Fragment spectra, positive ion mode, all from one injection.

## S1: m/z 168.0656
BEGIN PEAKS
168.0656;100% = precursor
150.0551;62% = C8H8NO2+ (loss of H2O)
95.0604;46%
96.0444;22% = C5H6NO+ (loss of C3H4O2)
112.0870;12%
150.1026;8%
152.0706;7%
151.0583;5%
122.0602;5% = C7H8NO+ (loss of CH2O2)
84.9598;5%
126.0551;4% = C6H8NO2+ (loss of C2H2O)
72.0810;4%
141.0410;4%
84.0809;3% = C5H10N+ (loss of C3O3)
96.0637;3%
126.0299;3%
140.0345;2% = C6H6NO3+ (loss of C2H4)
124.0872;2%
110.0601;2%
151.0866;2%
125.1076;2%
94.0651;2%
100.0757;2%
125.0712;2%
134.0602;1%
124.0395;1%
124.1123;1%
END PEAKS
The ion is C8H10NO3+. Estimated probability 0.97. It comes off at 18 s.

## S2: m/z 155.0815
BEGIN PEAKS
137.0712;100% = C7H9N2O+ (loss of H2O)
138.0553;86% = C7H8NO2+ (loss of NH3)
95.0604;52% = C5H7N2+ (loss of C2H4O2)
110.0714;46%
155.0816;32% = precursor
110.0602;7% = C6H8NO+ (loss of CH3NO)
109.0762;7% = C6H9N2+ (loss of CH2O2)
113.9639;6%
96.0444;5% = C5H6NO+ (loss of C2H5NO)
114.0550;4% = C5H8NO2+ (loss of C2H3N)
70.0654;4%
139.0584;4%
111.0919;3%
126.0553;3%
96.0637;3%
72.9373;3%
137.0463;3%
57.0452;3%
112.0869;2%
68.0498;2%
128.0821;2%
138.0917;2%
110.0965;2%
72.0811;2%
131.9746;2%
85.0761;2%
END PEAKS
Likely formula C7H10N2O2 ([M+H]+, ion C7H11N2O2+). Estimated probability 0.93. It comes off at 19 s.
Ranked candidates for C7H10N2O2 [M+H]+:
  3-(1-methylimidazol-4-yl)propanoic acid, Cn1cnc(CCC(=O)O)c1: 0.13
  other: 0.87

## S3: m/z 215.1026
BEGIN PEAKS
70.0654;100% = C4H8N+
72.0810;72% = C4H10N+
215.1026;60% = precursor
130.0501;41% = C5H8NO3+ (loss of C4H7NO)
84.0808;33% = C5H10N+
197.0925;31% = C9H13N2O3+ (loss of H2O)
171.1491;27%
179.0817;25% = C9H11N2O2+ (loss of 2 H2O)
80.9480;19%
137.0713;17% = C7H9N2O+ (loss of C2H6O3)
129.1025;16% = C6H13N2O+ (loss of C3H2O3)
86.0965;15% = C5H12N+
84.0445;14% = C4H6NO+
98.0964;13% = C6H12N+
152.0708;12% = C8H10NO2+ (loss of CH5NO2)
198.0763;12% = C9H12NO4+ (loss of NH3)
161.0708;12% = C9H9N2O+ (loss of 3 H2O)
174.9914;12%
133.0763;12% = C8H9N2+ (loss of CH6O4)
116.0707;11% = C5H10NO2+ (loss of C4H5NO2)
114.0550;10% = C5H8NO2+
84.9597;10%
130.0866;10% = C6H12NO2+ (loss of C3H3NO2)
151.0868;10% = C8H11N2O+ (loss of CH2O2 + H2O)
74.0715;8%
180.0655;8% = C9H10NO3+ (loss of H2O + NH3)
193.0021;8%
144.1021;8% = C7H14NO2+ (loss of C2HNO2)
114.0663;7%
142.1227;7%
71.0687;7%
112.0757;7% = C6H10NO+
113.9638;7%
90.9766;7%
74.0603;7% = C3H8NO+
110.0601;6% = C6H8NO+
END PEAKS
Likely formula C9H14N2O4 ([M+H]+, ion C9H15N2O4+). Likely class: Carboxylic acids and derivatives. Estimated probability 0.82. It comes off at 21 s.

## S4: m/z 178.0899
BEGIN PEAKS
133.0320;100% = C5H9O2S+ (loss of C2H7N)
178.0902;27% = precursor
132.0844;24% = C6H14NS+ (loss of CH2O2)
84.0809;18% = C5H10N+ (loss of C2H6O2S)
130.0865;17% = C6H12NO2+ (loss of CH4S)
102.0550;8% = C4H8NO2+ (loss of C3H8S)
134.0355;6%
87.0263;5% = C4H7S+ (loss of C3H9NO2)
58.0652;4% = C3H8N+
61.0107;3%
133.0763;3%
140.0346;2%
87.0437;2%
123.0554;2%
END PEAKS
Likely formula C7H15NO2S ([M+H]+, ion C7H16NO2S+). Likely class: Carboxylic acids and derivatives. Estimated probability 1.00. It comes off at 21 s.
Ranked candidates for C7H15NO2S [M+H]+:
  2-(dimethylamino)-4-methylsulfanylbutanoic acid, CSCCC(C(=O)O)N(C)C: 0.35
  2-(ethylamino)-4-methylsulfanylbutanoic acid, CCNC(CCSC)C(=O)O: 0.06
  other: 0.59

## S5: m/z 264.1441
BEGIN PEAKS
200.1285;100% = C10H18NO3+ (loss of CH2O2 + H2O)
246.1336;78% = C11H20NO5+ (loss of H2O)
228.1230;74% = C11H18NO4+ (loss of 2 H2O)
218.1387;27% = C10H20NO4+ (loss of CH2O2)
86.0965;25% = C5H12N+
182.1179;22% = C10H16NO2+ (loss of CH6O4)
131.0580;17%
201.1320;13%
247.1369;11%
84.0808;11%
229.1266;11%
122.0714;7%
164.1072;6% = C10H14NO+
210.1127;6% = C11H16NO3+ (loss of 3 H2O)
88.0394;6% = C3H6NO2+
264.1453;6% = precursor
98.0965;5% = C6H12N+
190.0716;5% = C7H12NO5+ (loss of C4H10O)
132.1022;5% = C6H14NO2+
154.0500;5%
70.0654;4%
108.0444;4%
114.0551;4% = C5H8NO2+
152.0706;4%
219.1415;4%
87.0315;4%
81.0337;3%
114.0663;3%
130.0866;3%
126.0552;3% = C6H8NO2+
136.0396;3%
136.1124;3% = C9H14N+
85.0284;3% = C4H5O2+
183.1214;2%
166.0726;2%
128.1070;2% = C7H14NO+
END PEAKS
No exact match. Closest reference: a known compound, CC(C)CC(NC(C=O)C(O)C(O)C(O)CO)C(=O)O ([M+H]+ 294.1547), shifted by -30.0106 (-CH2O). Likely C11H21NO6, observed as [M+H]+. The scaffold is a hypothesis. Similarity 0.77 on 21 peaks. It comes off at 22 s.

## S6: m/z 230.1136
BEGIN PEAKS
230.1136;100% = precursor
81.0337;25% = C5H5O+
70.0654;17% = C4H8N+
184.1084;13% = C8H14N3O2+ (loss of CH2O2)
115.0868;9% = C5H11N2O+
182.0816;9%
140.0709;8% = C7H10NO2+ (loss of C2H6N2O2)
159.0764;8% = C6H11N2O3+ (loss of C3H5NO)
212.0921;7%
193.0976;6%
98.0601;6% = C5H8NO+
152.0709;5% = C8H10NO2+ (loss of CH6N2O2)
90.0550;5% = C3H8NO2+
194.0816;4%
211.1081;4%
212.1032;4% = C9H14N3O3+ (loss of H2O)
84.0809;4% = C5H10N+
138.1030;4% = C7H12N3+ (loss of C2H4O4)
139.0870;4% = C7H11N2O+ (loss of C2H5NO3)
72.0811;3% = C4H10N+
175.0869;3%
116.0707;3% = C5H10NO2+
124.0759;3% = C7H10NO+
114.0551;3% = C5H8NO2+
151.0870;3% = C8H11N2O+ (loss of CH5NO3)
166.0865;3%
113.0710;3% = C5H9N2O+
96.0444;3% = C5H6NO+
100.0756;2% = C5H10NO+
111.0441;2% = C6H7O2+
86.0966;2% = C5H12N+
141.0660;2% = C6H9N2O2+ (loss of C3H7NO2)
72.0447;2% = C3H6NO+
110.0602;2% = C6H8NO+
122.0602;2% = C7H8NO+
86.0601;2% = C4H8NO+
END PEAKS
Likely formula C9H15N3O4 ([M+H]+, ion C9H16N3O4+). Estimated probability 0.86. It comes off at 23 s.

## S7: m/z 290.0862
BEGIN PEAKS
174.0389;100% = C5H5N5NaO+
159.0278;42% = C5H4N4NaO+
175.0020;31%
84.0809;30% = C5H10N+
70.0654;12% = C4H8N+
290.0870;12% = precursor
72.0811;11% = C4H10N+
86.0965;10%
116.0709;9% = C5H10NO2+
91.0379;9%
130.0867;7% = C6H12NO2+
175.0423;6%
227.1030;6%
157.1338;6%
142.1229;5%
175.0227;4%
209.0928;4%
273.1447;4%
84.0446;3%
136.0760;3%
185.0928;3%
272.1129;3%
128.0711;3%
158.1176;3%
200.0496;3%
74.0603;3%
226.1187;3%
194.0821;3%
130.0505;3%
91.8883;3%
89.0420;3%
136.0622;3%
193.0975;3%
152.0708;3%
163.0865;3%
112.0761;3%
END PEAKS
Likely formula C10H13N5O4 ([M+Na]+, ion C10H13N5NaO4+). Likely class: Purine nucleosides. Estimated probability 0.90. It comes off at 24 s.
Ranked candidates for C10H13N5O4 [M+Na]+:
  2'-Deoxyguanosine, N=c1nc(O)c2ncn(C3CC(O)C(CO)O3)c2[nH]1: 0.30
  Nn1cnc2c(ncn2C2CC(O)C(CO)O2)c1=O: 0.23
  Nc1nc(=O)c2ncn(C3OC(CO)CC3O)c2[nH]1: 0.03
  other: 0.44

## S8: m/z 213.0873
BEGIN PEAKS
125.0712;100% = C6H9N2O+ (loss of C3H4O3)
195.0769;75% = C9H11N2O3+ (loss of H2O)
116.0707;29% = C5H10NO2+ (loss of C4H3NO2)
153.0660;27% = C7H9N2O2+ (loss of C2H4O2)
213.0869;21% = precursor
168.1132;17%
70.0654;14% = C4H8N+
182.0927;14%
72.0810;13% = C4H10N+
196.1082;7%
196.0804;6%
126.0746;6%
84.0809;5% = C5H10N+
88.0758;4% = C4H10NO+
138.1028;3%
171.0768;3%
167.0814;3%
151.0868;2%
168.0656;2%
154.0691;2%
170.0811;2%
END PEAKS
Likely formula C9H12N2O4 ([M+H]+, ion C9H13N2O4+). Estimated probability 0.92. It comes off at 26 s.
Ranked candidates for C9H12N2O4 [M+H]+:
  O=C(O)CC1NC(=O)C2CCCN2C1=O: 0.13
  other: 0.87

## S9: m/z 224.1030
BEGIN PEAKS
206.0926;100% = C10H12N3O2+ (loss of H2O)
112.0506;60% = C4H6N3O+
164.0820;21% = C8H10N3O+ (loss of C2H4O2)
112.1122;16% = C7H14N+
207.0963;11%
122.0603;9% = C7H8NO+
178.0726;8%
84.0809;7% = C5H10N+
129.1388;7%
114.0664;6% = C4H8N3O+
155.9749;6%
72.0810;6% = C4H10N+
160.0393;6% = C9H6NO2+ (loss of CH8N2O)
206.0448;5%
163.0865;5% = C9H11N2O+ (loss of CH3NO2)
111.0441;4% = C6H7O2+
200.9725;4%
162.0550;4%
163.0742;4%
178.0978;3%
70.0654;3%
128.1072;3%
156.9825;3%
165.0660;3%
113.9638;3%
188.0342;3%
177.9565;3%
224.1032;3% = precursor
86.0965;3%
141.9589;3%
136.0762;3%
179.1181;2%
208.0605;2%
58.0656;2%
140.0344;2%
113.0540;2%
END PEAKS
Tentative composition C10H14N3O3+. Estimated probability 0.69. It comes off at 26 s.

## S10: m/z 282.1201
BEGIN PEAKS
166.0724;100% = C6H8N5O+
136.0621;92% = C5H6N5+
137.0461;52% = C5H5N4O+
150.0775;50% = C6H8N5+
151.0615;46% = C6H7N4O+
84.0809;43% = C5H10N+
70.0655;39% = C4H8N+
152.0569;23% = C5H6N5O+
120.0810;20% = C8H10N+
116.0708;13% = C5H10NO2+
130.0864;12% = C6H12NO2+
72.0811;12% = C4H10N+
152.0818;11% = C7H10N3O+
282.1192;9% = precursor
200.0854;8%
89.0597;8% = C4H9O2+
192.1021;8%
237.0984;8% = C10H13N4O3+ (loss of CH3NO)
152.0708;8% = C8H10NO2+
110.0712;7% = C5H8N3+
100.0758;7% = C5H10NO+
254.0602;7%
121.0650;6% = C8H9O+
99.0441;6% = C5H7O2+
265.1300;6%
264.1221;6%
178.0979;6% = C9H12N3O+
213.1239;6%
110.0602;5% = C6H8NO+
96.0442;5% = C5H6NO+
172.0403;5%
114.0662;4% = C4H8N3O+
241.1301;4%
140.0710;4% = C7H10NO2+
237.1603;4%
168.1134;4%
END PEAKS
The ion is C11H16N5O4+. Estimated probability 0.97. It comes off at 30 s.

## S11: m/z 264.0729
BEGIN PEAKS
264.0726;100% = precursor
218.0672;44% = C9H8N5O2+ (loss of CH2O2)
190.0728;27% = C8H8N5O+ (loss of C2H2O3)
236.0780;15% = C9H10N5O3+ (loss of CO)
150.0773;13% = C6H8N5+
84.0809;12%
122.0714;9% = C6H8N3+
247.1074;5%
86.0966;5%
246.0623;4% = C10H8N5O3+ (loss of H2O)
114.0665;4%
70.0654;4%
202.0973;4%
219.0714;4%
149.0323;3%
220.1178;3%
72.0810;3%
85.0648;3%
136.0762;3% = C8H10NO+
213.7627;3%
155.0815;3%
130.0861;3%
111.0442;3% = C6H7O2+
175.0856;2%
157.0753;2%
59.0532;2%
69.8940;2%
50.0712;2%
END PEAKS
Likely formula C10H9N5O4 ([M+H]+, ion C10H10N5O4+). Estimated probability 0.72. It comes off at 33 s.

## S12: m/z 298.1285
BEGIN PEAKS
234.1124;100% = C13H16NO3+ (loss of CH2O2 + H2O)
262.1074;97% = C14H16NO4+ (loss of 2 H2O)
280.1180;88% = C14H18NO5+ (loss of H2O)
145.0862;48% = C7H13O3+
120.0810;47% = C8H10N+
84.0809;47% = C5H10N+
155.0105;39%
132.0812;20% = C9H10N+
70.0654;19% = C4H8N+
263.1105;18%
198.0918;18% = C13H12NO+
216.1016;16% = C13H14NO2+ (loss of CH6O4)
137.0462;16%
235.1156;16%
131.0578;15%
71.0494;15% = C4H7O+
91.0542;14% = C7H7+
281.1216;13%
252.1228;13% = C13H18NO4+ (loss of CH2O2)
156.0809;12% = C11H10N+
206.0929;11%
152.0569;11%
298.1287;9% = precursor
192.1139;9%
130.0655;9% = C9H8N+
195.1134;9%
217.1059;8%
116.0708;8% = C5H10NO2+
130.0868;8% = C6H12NO2+
89.0597;8% = C4H9O2+
114.0552;8% = C5H8NO2+
144.0810;7% = C10H10N+
98.9842;7%
254.1501;7%
86.0964;7% = C5H12N+
87.0442;7% = C4H7O2+
END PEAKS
Likely formula C14H19NO6 ([M+H]+, ion C14H20NO6+). Estimated probability 0.93. It comes off at 34 s.
Ranked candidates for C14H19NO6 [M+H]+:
  O=C(O)C(Cc1ccccc1)NCC1(O)OCC(O)C1O: 0.15
  O=C(O)C(Cc1ccccc1)NCC(=O)C(O)C(O)CO: 0.13
  other: 0.72

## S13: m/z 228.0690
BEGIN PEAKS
133.0320;100% = C5H9O2S+ (loss of C5H5NO)
87.0264;14% = C4H7S+
228.0688;11% = precursor
70.0654;11% = C4H8N+
61.0110;7% = C2H5S+
134.0354;6%
85.0285;3%
105.0370;2%
END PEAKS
Tentative composition C10H14NO3S+. Estimated probability 0.70. It comes off at 40 s.
Ranked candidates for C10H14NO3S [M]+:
  CSCCC(C(=O)O)[n+]1cccc(O)c1 (in silico): 0.17
  other: 0.83

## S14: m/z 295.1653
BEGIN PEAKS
295.1654;100% = precursor
84.0809;48% = C5H10N+
130.0865;39% = C6H12NO2+
96.0445;11% = C5H6NO+
86.0966;9% = C5H12N+
126.0552;7% = C6H8NO2+
200.1287;7% = C10H18NO3+ (loss of C5H5NO)
90.9768;4%
131.0900;4%
70.0656;3% = C4H8N+
116.0708;3% = C5H10NO2+
80.9481;3%
88.0758;3% = C4H10NO+
152.0709;3% = C8H10NO2+
225.1229;3% = C11H17N2O3+ (loss of C4H6O)
72.0811;3% = C4H10N+
196.8730;3%
124.0761;3% = C7H10NO+
129.1028;3% = C6H13N2O+
133.1015;3% = C10H13+
170.0820;3% = C8H12NO3+
232.7501;3%
102.0914;2% = C5H12NO+
69.0703;2% = C5H9+
53.8992;2%
END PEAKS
The ion is C15H23N2O4+. Likely class: Carboxylic acids and derivatives. Estimated probability 0.92. It comes off at 40 s.

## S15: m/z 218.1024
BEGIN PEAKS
130.0501;100% = C5H8NO3+ (loss of C4H8O2)
148.0607;56% = C5H10NO4+ (loss of C4H6O)
84.0445;40% = C4H6NO+
189.0695;38%
102.0550;27% = C4H8NO2+
155.0817;20%
156.0896;14%
82.9450;12%
90.0549;12% = C3H8NO2+
60.0449;11% = C2H6NO+
218.1028;10% = precursor
71.0494;10% = C4H7O+
114.0661;8%
155.0705;7% = C8H11O3+ (loss of CH5NO2)
111.0918;7%
172.0966;7% = C8H14NO3+ (loss of CH2O2)
172.9527;7%
188.0145;6%
129.0543;6% = C6H9O3+ (loss of C3H7NO2)
73.9804;5%
73.9169;5%
125.9716;5%
54.8921;4%
END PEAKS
Likely formula C9H15NO5 ([M+H]+, ion C9H16NO5+). Estimated probability 0.94. It comes off at 45 s.
Ranked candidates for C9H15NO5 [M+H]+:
  2-(butanoylamino)pentanedioic acid, CCCC(=O)NC(CCC(=O)O)C(=O)O: 0.41
  other: 0.59

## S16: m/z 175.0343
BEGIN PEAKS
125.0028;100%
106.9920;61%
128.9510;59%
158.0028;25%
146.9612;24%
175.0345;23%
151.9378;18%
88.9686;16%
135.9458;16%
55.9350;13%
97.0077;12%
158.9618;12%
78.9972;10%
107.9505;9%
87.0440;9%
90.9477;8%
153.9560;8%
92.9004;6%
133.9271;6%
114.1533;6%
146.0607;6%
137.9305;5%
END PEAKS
Unassigned. It comes off at 82 s.

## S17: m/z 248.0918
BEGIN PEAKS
202.0868;100% = C12H12NO2+ (loss of CH2O2)
224.9277;25%
123.0445;21% = C7H7O2+
165.0551;18% = C9H9O3+ (loss of C4H5NO)
203.0908;16%
147.0447;12% = C9H7O2+
119.0495;11% = C8H7O+
104.0528;8%
91.8901;7%
200.0928;7%
226.9233;6%
119.9829;5%
END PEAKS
Likely formula C13H13NO4 ([M+H]+, ion C13H14NO4+). Estimated probability 0.96. It comes off at 87 s.
Ranked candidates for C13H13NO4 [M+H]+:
  2-(but-2-ynoylamino)-3-(4-hydroxyphenyl)propanoic acid, CC#CC(=O)NC(Cc1ccc(O)cc1)C(=O)O: 0.40
  other: 0.60

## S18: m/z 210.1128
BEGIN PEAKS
210.1127;100% = precursor
96.0444;44% = C5H6NO+
80.9480;21%
89.0420;9%
87.0442;7% = C4H7O2+
151.0389;6% = C8H7O3+ (loss of C3H9N)
110.0601;6% = C6H8NO+
127.0509;6%
192.1023;6% = C11H14NO2+ (loss of H2O)
141.1119;6%
69.0702;5% = C5H9+
123.9431;5%
89.0597;5%
83.0623;5%
102.9489;5%
57.0469;4%
END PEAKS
The ion is C11H16NO3+. Estimated probability 0.99. It comes off at 93 s.
Ranked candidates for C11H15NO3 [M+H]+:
  6-(4-oxo-1-pyridinyl)hexanoic acid, O=C(O)CCCCCn1ccc(=O)cc1: 0.10
  6-pyridin-3-yloxyhexanoic acid, O=C(O)CCCCCOc1cccnc1: 0.07
  other: 0.83

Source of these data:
Sample origin: Mus musculus
Acquired on: Q Exactive
Preparation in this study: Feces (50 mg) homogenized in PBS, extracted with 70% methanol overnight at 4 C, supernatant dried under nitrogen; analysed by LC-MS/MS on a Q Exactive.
Material: feces
Title: Mono-Colonized GF Reporter Mice
Tags: Germ-free, Mouse
MassIVE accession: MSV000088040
